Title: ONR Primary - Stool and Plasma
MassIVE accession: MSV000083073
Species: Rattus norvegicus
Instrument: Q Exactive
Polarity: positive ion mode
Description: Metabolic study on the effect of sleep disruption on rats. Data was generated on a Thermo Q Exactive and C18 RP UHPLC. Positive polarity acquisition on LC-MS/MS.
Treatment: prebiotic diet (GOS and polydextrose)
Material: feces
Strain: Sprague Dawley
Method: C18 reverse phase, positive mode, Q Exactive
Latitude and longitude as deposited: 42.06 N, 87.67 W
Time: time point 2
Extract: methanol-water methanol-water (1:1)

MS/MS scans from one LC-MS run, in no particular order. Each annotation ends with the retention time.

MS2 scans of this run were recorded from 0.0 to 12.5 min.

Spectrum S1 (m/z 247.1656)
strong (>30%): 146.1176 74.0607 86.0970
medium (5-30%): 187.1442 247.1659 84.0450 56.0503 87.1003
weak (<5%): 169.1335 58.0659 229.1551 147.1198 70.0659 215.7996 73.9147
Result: Level 3: related to the [M+H]+ ion of Thr-Ile, CCC(C)C(NC(=O)C(N)C(C)O)C(=O)O, with +CH2 (+14.0157 Da). That gives C11H22N2O4 ([M+H]+). Reads as one more CH2 (methylated form or homolog). Treat the relationship as a lead only. Observed at 130 s.
Peak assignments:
- 56.0503: C3H6N+
- 58.0659: C3H8N+
- 70.0659: C4H8N+
- 74.0607: C3H8NO+
- 84.0450: C4H6NO+
- 86.0970: C5H12N+
- 146.1176: C7H16NO2+
- 169.1335: C9H17N2O+
- 187.1442: C9H19N2O2+
- 229.1551: C11H21N2O3+
- 247.1659: precursor

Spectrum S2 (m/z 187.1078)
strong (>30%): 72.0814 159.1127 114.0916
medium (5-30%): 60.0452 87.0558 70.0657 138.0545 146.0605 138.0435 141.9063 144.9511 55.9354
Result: The ion is C8H15N2O3+. Observed at 123 s.
Peak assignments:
- 60.0452: C2H6NO+
- 70.0657: C4H8N+
- 72.0814: C4H10N+
- 87.0558: C3H7N2O+
- 114.0916: C6H12NO+
- 138.0545: C7H8NO2+
- 159.1127: C7H15N2O2+
Chance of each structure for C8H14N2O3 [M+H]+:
- 0.33 3-(hydroxymethyl)-6-propan-2-ylpiperazine-2,5-dione, CC(C)C1NC(=O)C(CO)NC1=O
- 0.67 something else

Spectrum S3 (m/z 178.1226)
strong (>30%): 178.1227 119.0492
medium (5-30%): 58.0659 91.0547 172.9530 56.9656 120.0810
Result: The ion is C11H16NO+. Observed at 55 s.
Peak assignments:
- 58.0659: C3H8N+
- 91.0547: C7H7+
- 119.0492: C8H7O+
- 120.0810: C8H10N+
- 178.1227: precursor
Chance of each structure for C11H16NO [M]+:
- 0.34 (3-formylphenyl)methyl-trimethylazanium, C[N+](C)(C)Cc1cccc(C=O)c1
- 0.27 (2-formylphenyl)methyl-trimethylazanium, C[N+](C)(C)Cc1ccccc1C=O
- 0.16 trimethyl(phenacyl)azanium, C[N+](C)(C)CC(=O)c1ccccc1
- 0.04 (4-formylphenyl)methyl-trimethylazanium, C[N+](C)(C)Cc1ccc(C=O)cc1
- 0.19 something else

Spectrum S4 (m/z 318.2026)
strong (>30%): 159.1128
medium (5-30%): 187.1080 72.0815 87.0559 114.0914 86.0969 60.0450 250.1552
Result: Likely formula C14H27N3O5 ([M+H]+, ion C14H28N3O5+). Likely class: Carboxylic acids and derivatives. Observed at 121 s.
Peak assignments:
- 60.0450: C2H6NO+
- 72.0815: C4H10N+
- 86.0969: C5H12N+
- 87.0559: C3H7N2O+
- 114.0914: C6H12NO+
- 159.1128: C7H15N2O2+
- 187.1080: C8H15N2O3+
- 250.1552: C13H20N3O2+
Chance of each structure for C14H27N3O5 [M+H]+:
- 0.15 Ser-Val-Leu, CC(C)CC(NC(=O)C(NC(=O)C(N)CO)C(C)C)C(=O)O
- 0.12 Ser-Val-Ile, CCC(C)C(NC(=O)C(NC(=O)C(N)CO)C(C)C)C(=O)O
- 0.73 something else

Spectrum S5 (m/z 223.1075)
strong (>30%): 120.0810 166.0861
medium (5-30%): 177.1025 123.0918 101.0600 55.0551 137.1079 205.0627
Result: [M+H]+ of C11H14N2O3: Glycyl-phenylalanine, NCC(=O)NC(Cc1ccccc1)C(=O)O, or an isomer much like it. Likely class: Carboxylic acids and derivatives. Observed at 48 s.
Peak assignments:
- 55.0551: C4H7+
- 101.0600: C5H9O2+
- 120.0810: C8H10N+
- 123.0918: C7H11N2+
- 137.1079: C8H13N2+
- 166.0861: C9H12NO2+
- 177.1025: C10H13N2O+
Chance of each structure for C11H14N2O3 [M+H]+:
- 0.91 Glycyl-phenylalanine, NCC(=O)NC(Cc1ccccc1)C(=O)O
- 0.09 something else

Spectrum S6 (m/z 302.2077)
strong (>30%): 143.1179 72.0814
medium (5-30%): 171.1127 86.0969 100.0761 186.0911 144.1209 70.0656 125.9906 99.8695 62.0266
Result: Likely formula C14H27N3O4 ([M+H]+, ion C14H28N3O4+). Observed at 124 s.
Peak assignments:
- 70.0656: C4H8N+
- 72.0814: C4H10N+
- 86.0969: C5H12N+
- 100.0761: C5H10NO+
- 143.1179: C7H15N2O+
- 171.1127: C8H15N2O2+
Chance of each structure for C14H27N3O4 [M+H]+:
- 0.17 Ala-Val-Ile, CCC(C)C(NC(=O)C(NC(=O)C(C)N)C(C)C)C(=O)O
- 0.12 Ala-Val-Leu, CC(C)CC(NC(=O)C(NC(=O)C(C)N)C(C)C)C(=O)O
- 0.71 something else

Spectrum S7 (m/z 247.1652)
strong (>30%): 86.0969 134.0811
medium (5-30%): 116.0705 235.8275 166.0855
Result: Likely formula C11H22N2O4 ([M+H]+, ion C11H23N2O4+). Likely class: Carboxylic acids and derivatives. Observed at 49 s.
Peak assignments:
- 86.0969: C5H12N+
- 116.0705: C5H10NO2+
- 134.0811: C5H12NO3+
- 166.0855: C9H12NO2+
Chance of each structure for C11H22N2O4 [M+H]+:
- 0.15 CCOC(=O)C(CO)NC(=O)C(N)CC(C)C (in silico)
- 0.85 something else

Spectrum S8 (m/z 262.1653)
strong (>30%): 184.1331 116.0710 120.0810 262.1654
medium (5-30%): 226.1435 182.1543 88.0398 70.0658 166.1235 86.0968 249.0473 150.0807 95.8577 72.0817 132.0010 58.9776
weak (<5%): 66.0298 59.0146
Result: Likely formula C12H23NO5 ([M+H]+, ion C12H24NO5+). Observed at 129 s.
Peak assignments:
- 70.0658: C4H8N+
- 72.0817: C4H10N+
- 86.0968: C5H12N+
- 88.0398: C3H6NO2+
- 116.0710: C5H10NO2+
- 120.0810: C8H10N+
- 166.1235: C10H16NO+
- 182.1543: C11H20NO+
- 184.1331: C10H18NO2+
- 226.1435: C12H20NO3+
- 262.1654: precursor

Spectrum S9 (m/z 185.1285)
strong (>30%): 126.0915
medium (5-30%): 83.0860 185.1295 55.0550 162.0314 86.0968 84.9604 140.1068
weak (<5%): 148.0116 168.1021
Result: The ion is C9H17N2O2+. Observed at 97 s.
Peak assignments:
- 55.0550: C4H7+
- 83.0860: C6H11+
- 86.0968: C5H12N+
- 126.0915: C7H12NO+
- 140.1068: C8H14NO+
- 168.1021: C9H14NO2+
- 185.1295: precursor

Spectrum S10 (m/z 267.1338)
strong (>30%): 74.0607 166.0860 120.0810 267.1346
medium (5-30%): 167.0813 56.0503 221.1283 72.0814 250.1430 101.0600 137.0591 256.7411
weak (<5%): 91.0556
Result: C13H18N2O4, [M+H]+: H-Thr-Phe-OH or an isomer (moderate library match). CC(O)C(N)C(=O)NC(Cc1ccccc1)C(=O)O. Class: Organic acids and derivatives / Carboxylic acids and derivatives. Observed at 55 s.
Peak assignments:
- 56.0503: C3H6N+
- 72.0814: C4H10N+
- 74.0607: C3H8NO+
- 120.0810: C8H10N+
- 137.0591: C8H9O2+
- 166.0860: C9H12NO2+
- 221.1283: C12H17N2O2+
- 267.1346: precursor
